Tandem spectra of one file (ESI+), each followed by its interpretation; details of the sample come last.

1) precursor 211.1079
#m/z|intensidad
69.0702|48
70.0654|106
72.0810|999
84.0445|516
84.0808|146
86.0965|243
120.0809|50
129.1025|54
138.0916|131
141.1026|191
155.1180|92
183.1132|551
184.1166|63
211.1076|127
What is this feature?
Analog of Pyroglutamylvaline (CC(C)C(NC(=O)C1CCC(=O)N1)C(=O)O); mass difference -18.0106, -H2O. That gives C10H15N2O3+. Treat the relationship as a lead only. RT = 0.9 min.
Assigned peaks: m/z 69.0702 C5H9+ | m/z 70.0654 C4H8N+ | m/z 72.0810 C4H10N+ | m/z 84.0445 C4H6NO+ | m/z 86.0965 C5H12N+ | m/z 120.0809 C8H10N+ (C2H5NO3 lost) | m/z 138.0916 C8H12NO+ (C2H3NO2 lost) | m/z 155.1180 C8H15N2O+ (C2O2 lost) | m/z 183.1132 C9H15N2O2+ (CO lost) | m/z 211.1076 precursor

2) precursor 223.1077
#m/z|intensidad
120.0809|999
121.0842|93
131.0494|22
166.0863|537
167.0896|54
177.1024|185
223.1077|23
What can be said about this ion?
Level 2: Glycyl-L-phenylalanine | C11H14N2O3 | [M+H]+ | NCC(=O)NC(Cc1ccccc1)C(=O)O. RT = 0.9 min.
Assigned peaks: m/z 120.0809 C8H10N+ phenylalanine immonium | m/z 131.0494 C9H7O+ (C2H8N2O2 lost) | m/z 166.0863 C9H12NO2+ (piece *NC(Cc1ccccc1)C(=O)O) | m/z 177.1024 C10H13N2O+ (CH2O2 lost) | m/z 223.1077 precursor

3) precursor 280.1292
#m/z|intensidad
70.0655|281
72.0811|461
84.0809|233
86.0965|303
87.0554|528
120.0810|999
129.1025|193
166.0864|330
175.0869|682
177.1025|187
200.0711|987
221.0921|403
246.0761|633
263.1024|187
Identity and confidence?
C13H17N3O4, seen as [M+H]+. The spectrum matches asparaginyl-phenylalanine, NC(=O)CC(N)C(=O)NC(Cc1ccccc1)C(=O)O (MSI level 2). RT = 0.9 min.
Assigned peaks: m/z 70.0655 C4H8N+ | m/z 72.0811 C4H10N+ | m/z 84.0809 C5H10N+ | m/z 86.0965 C5H12N+ | m/z 87.0554 C3H7N2O+ | m/z 120.0810 C8H10N+ phenylalanine immonium | m/z 166.0864 C9H12NO2+ (piece *NC(Cc1ccccc1)C(=O)O) | m/z 175.0869 C10H11N2O+ | m/z 177.1025 C10H13N2O+ | m/z 200.0711 C12H10NO2+ (CH8N2O2 lost) | m/z 221.0921 C11H13N2O3+ (piece *C(N)C(=O)NC(Cc1ccccc1)C(=O)O) | m/z 263.1024 C13H15N2O4+ (NH3 lost)

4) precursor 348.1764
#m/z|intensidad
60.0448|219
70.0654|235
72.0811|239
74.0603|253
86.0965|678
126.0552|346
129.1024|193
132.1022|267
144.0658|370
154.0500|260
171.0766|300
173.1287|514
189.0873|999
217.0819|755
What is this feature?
C14H26N3O7+; most likely C14H25N3O7 as [M+H]+. No structure assigned. RT = 0.9 min.
Assigned peaks: m/z 60.0448 C2H6NO+ | m/z 70.0654 C4H8N+ | m/z 72.0811 C4H10N+ | m/z 74.0603 C3H8NO+ | m/z 86.0965 C5H12N+ | m/z 126.0552 C6H8NO2+ | m/z 129.1024 C6H13N2O+ | m/z 132.1022 C6H14NO2+ | m/z 144.0658 C6H10NO3+ | m/z 154.0500 C7H8NO3+ | m/z 171.0766 C7H11N2O3+ | m/z 173.1287 C8H17N2O2+ | m/z 189.0873 C7H13N2O4+ | m/z 217.0819 C8H13N2O5+

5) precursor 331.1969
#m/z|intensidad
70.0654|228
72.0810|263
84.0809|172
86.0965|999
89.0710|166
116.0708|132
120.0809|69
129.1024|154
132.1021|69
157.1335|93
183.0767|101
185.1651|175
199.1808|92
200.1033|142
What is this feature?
C14H27N4O5+; most likely C14H26N4O5 as [M+H]+. No structure assigned. RT = 0.9 min.
Structure candidates for C14H26N4O5 [M+H]+, most likely first: Ala-Gln-Ile, CCC(C)C(NC(=O)C(CCC(N)=O)NC(=O)C(C)N)C(=O)O 0.07 | Ala-Gln-Leu, CC(C)CC(NC(=O)C(CCC(N)=O)NC(=O)C(C)N)C(=O)O 0.05 | not listed 0.88
Assigned peaks: m/z 70.0654 C4H8N+ | m/z 72.0810 C4H10N+ | m/z 84.0809 C5H10N+ | m/z 86.0965 C5H12N+ | m/z 89.0710 C3H9N2O+ | m/z 116.0708 C5H10NO2+ | m/z 120.0809 C8H10N+ | m/z 129.1024 C6H13N2O+ | m/z 132.1021 C6H14NO2+ | m/z 157.1335 C8H17N2O+ | m/z 183.0767 C8H11N2O3+ | m/z 185.1651 C10H21N2O+ | m/z 199.1808 C11H23N2O+ | m/z 200.1033 C8H14N3O3+

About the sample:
Species: Paraprevotella clara
Acquired on: Q Exactive
Preparation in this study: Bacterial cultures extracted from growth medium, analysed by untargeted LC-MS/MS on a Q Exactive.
Strain: G000436895 | Paraprevotella clara DSM 19731
Project: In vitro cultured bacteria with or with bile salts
